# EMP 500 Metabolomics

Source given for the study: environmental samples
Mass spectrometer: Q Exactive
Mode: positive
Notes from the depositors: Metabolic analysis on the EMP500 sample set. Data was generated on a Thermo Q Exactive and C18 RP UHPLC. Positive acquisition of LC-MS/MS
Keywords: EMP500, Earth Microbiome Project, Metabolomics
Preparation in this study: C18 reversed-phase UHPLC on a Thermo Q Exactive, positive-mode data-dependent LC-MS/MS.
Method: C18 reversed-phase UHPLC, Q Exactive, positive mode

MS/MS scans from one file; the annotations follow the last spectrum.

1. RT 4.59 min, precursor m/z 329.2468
79.054; I=51 = C6H7+
81.070; I=69 = C6H9+
91.054; I=76 = C7H7+
93.070; I=63 = C7H9+
95.085; I=53 = C7H11+
105.070; I=66 = C8H9+
117.070; I=93 = C9H9+
119.086; I=62 = C9H11+
131.085; I=100 = C10H11+
133.101; I=75 = C10H13+
145.101; I=65 = C11H13+
159.117; I=73 = C12H15+
173.132; I=62 = C13H17+
329.247; I=68 = C22H33O2+ (precursor)
2. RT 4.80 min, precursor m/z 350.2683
71.086; I=4 = C5H11+
81.070; I=5 = C6H9+
91.054; I=6 = C7H7+
95.086; I=6 = C7H11+
105.070; I=5 = C8H9+
107.085; I=6 = C8H11+
109.065; I=5 = C7H9O+
111.044; I=12 = C6H7O2+
119.085; I=11 = C9H11+
123.080; I=12 = C8H11O+
145.101; I=5 = C11H13+
147.116; I=10 = C11H15+
179.143; I=100 = C12H19O+
180.146; I=20
3. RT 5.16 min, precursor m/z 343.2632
67.055; I=48 = C5H7+
81.070; I=69 = C6H9+
89.060; I=47
91.054; I=47 = C7H7+
93.070; I=54 = C7H9+
95.085; I=42 = C7H11+
105.070; I=53 = C8H9+
117.070; I=86 = C9H9+
119.085; I=48 = C9H11+
131.086; I=100 = C10H11+
133.101; I=53 = C10H13+
145.101; I=73 = C11H13+
159.117; I=56 = C12H15+
173.133; I=40 = C13H17+
4. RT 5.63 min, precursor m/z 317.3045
57.034; I=100 = C3H5O+
57.070; I=44 = C4H9+
71.086; I=37 = C5H11+
75.044; I=81 = C3H7O2+
85.102; I=32 = C6H13+
93.055; I=62 = C3H9O3+
5. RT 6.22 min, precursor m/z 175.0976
82.053; I=23
83.061; I=14 = C4H7N2+
87.044; I=56
92.037; I=22 = C5H4N2+•
93.045; I=38 = C5H5N2+
94.053; I=18 = C5H6N2+•
107.061; I=25 = C6H7N2+
133.064; I=20 = C7H7N3+•
133.930; I=16
134.071; I=100 = C7H8N3+
135.079; I=75 = C7H9N3+•
148.087; I=18 = C8H10N3+
151.940; I=17
175.098; I=71 = C9H11N4+ (precursor)
6. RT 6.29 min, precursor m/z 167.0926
120.081; I=4
124.087; I=12 = C6H10N3+
125.082; I=100 = C5H9N4+
126.066; I=9 = C5H8N3O+
150.066; I=11 = C7H8N3O+
167.092; I=9 = C7H11N4O+ (precursor)
7. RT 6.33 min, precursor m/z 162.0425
54.034; I=11 = C3H4N+
59.061; I=5 = C2H7N2+
80.037; I=7
81.045; I=15 = C4H5N2+
82.053; I=10
120.056; I=24
121.016; I=100 = C4H6KN2+
121.064; I=24
122.000; I=6
122.071; I=31 = C6H8N3+
123.079; I=12 = C6H9N3+•
136.087; I=14
139.027; I=49
162.043; I=76 = C6H9KN3+ (precursor)
8. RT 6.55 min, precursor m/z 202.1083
68.076; I=4
79.029; I=5 = C4H3N2+
93.045; I=5 = C5H5N2+
114.956; I=4
120.055; I=22 = C6H6N3+
121.016; I=5
121.064; I=8
128.143; I=14
138.067; I=5
160.074; I=5
161.082; I=100 = C8H9N4+
162.043; I=23
179.093; I=8
202.108; I=20 = C10H12N5+ (precursor)
9. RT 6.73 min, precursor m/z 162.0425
54.034; I=9 = C3H4N+
59.061; I=7 = C2H7N2+
80.037; I=8
81.045; I=11 = C4H5N2+
82.053; I=9
120.056; I=25
121.016; I=100 = C4H6KN2+
121.064; I=21
122.000; I=5
122.071; I=22 = C6H8N3+
123.079; I=9
136.087; I=10
139.027; I=54
162.043; I=82 = C6H9KN3+ (precursor)
10. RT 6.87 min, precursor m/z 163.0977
54.034; I=32 = C3H4N+
81.045; I=24 = C4H5N2+
82.053; I=25
95.060; I=8 = C5H7N2+
121.016; I=39
121.063; I=4
122.071; I=89 = C6H8N3+
123.012; I=8
123.079; I=17 = C6H9N3+•
123.092; I=7 = C7H11N2+
136.087; I=28 = C7H10N3+
139.027; I=19
140.082; I=10
163.098; I=100 = C8H11N4+ (precursor)
11. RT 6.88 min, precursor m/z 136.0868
54.034; I=8 = C3H4N+
67.042; I=3
68.050; I=21 = C4H6N+
93.045; I=17 = C5H5N2+
94.053; I=9 = C5H6N2+•
95.060; I=55 = C5H7N2+
96.068; I=25
107.060; I=3 = C6H7N2+
108.068; I=9 = C6H8N2+•
109.076; I=50 = C6H9N2+
119.035; I=4
119.060; I=9 = C7H7N2+
134.071; I=29
136.087; I=100 = C7H10N3+ (precursor)
12. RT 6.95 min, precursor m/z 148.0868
64.928; I=5
66.034; I=6 = C4H4N+
67.029; I=100 = C3H3N2+
105.070; I=71
105.954; I=12
107.060; I=15 = C6H7N2+
108.068; I=5
123.964; I=24
148.087; I=56 = C8H10N3+ (precursor)
13. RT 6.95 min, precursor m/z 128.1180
58.066; I=8 = C3H8N+
59.061; I=27 = C2H7N2+
60.045; I=13
70.065; I=34 = C4H8N+
82.065; I=11 = C5H8N+
83.061; I=6 = C4H7N2+
85.040; I=9
85.076; I=12 = C4H9N2+
86.060; I=8
87.055; I=15
87.092; I=14 = C4H11N2+
100.076; I=6
111.092; I=100 = C6H11N2+
128.117; I=7 = C6H14N3+ (precursor)
14. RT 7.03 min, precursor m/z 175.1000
65.026; I=7
80.996; I=7
82.053; I=7
83.061; I=7 = C4H7N2+
87.044; I=56
93.045; I=11 = C5H5N2+
94.052; I=8 = C5H6N2+•
107.060; I=11 = C6H7N2+
133.063; I=9 = C7H7N3+•
134.071; I=77 = C7H8N3+
135.079; I=48 = C7H9N3+•
148.087; I=8 = C8H10N3+
158.071; I=29 = C9H8N3+
175.098; I=100 = C9H11N4+ (precursor)
15. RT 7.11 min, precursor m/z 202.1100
79.029; I=5 = C4H3N2+
120.056; I=19 = C6H6N3+
128.143; I=7
138.066; I=5
160.074; I=6
161.082; I=100 = C8H9N4+
162.043; I=8
162.088; I=5
179.093; I=9
202.109; I=8 = C10H12N5+ (precursor)

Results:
1 (329.2468): C22H32O2, seen as [M+H]+: FA 22:6. Class: fatty acid.
2 (350.2683): Ion formula C21H36NO3+; adduct and structure open.
3 (343.2632): Ion formula C23H35O2+; adduct and structure open.
4 (317.3045): Tentative: MG O-16:0 (C19H40O3, [M+H]+). The spectrum gives chain length, not branching or attachment site. Compound class: ether monoacylglycerol.
5 (175.0976): Ion formula C9H11N4+; adduct and structure open.
6 (167.0926): Ion formula C7H11N4O+; adduct and structure open. Class: Organonitrogen compounds.
7 (162.0425): Ion formula C6H9KN3+; adduct and structure open. Another ion of the same compound would help confirm this.
8 (202.1083): Ion formula C10H12N5+; adduct and structure open.
9 (162.0425): Ion formula C6H9KN3+; adduct and structure open. Another ion of the same compound would help confirm this.
10 (163.0977): Ion formula C8H11N4+; adduct and structure open.
11 (136.0868): Ion formula C7H10N3+; adduct and structure open.
12 (148.0868): Tentative composition C8H10N3+.
13 (128.1180): Ion formula C6H14N3+; adduct and structure open.
14 (175.1000): Ion formula C9H11N4+; adduct and structure open.
15 (202.1100): Ion formula C10H12N5+; adduct and structure open.
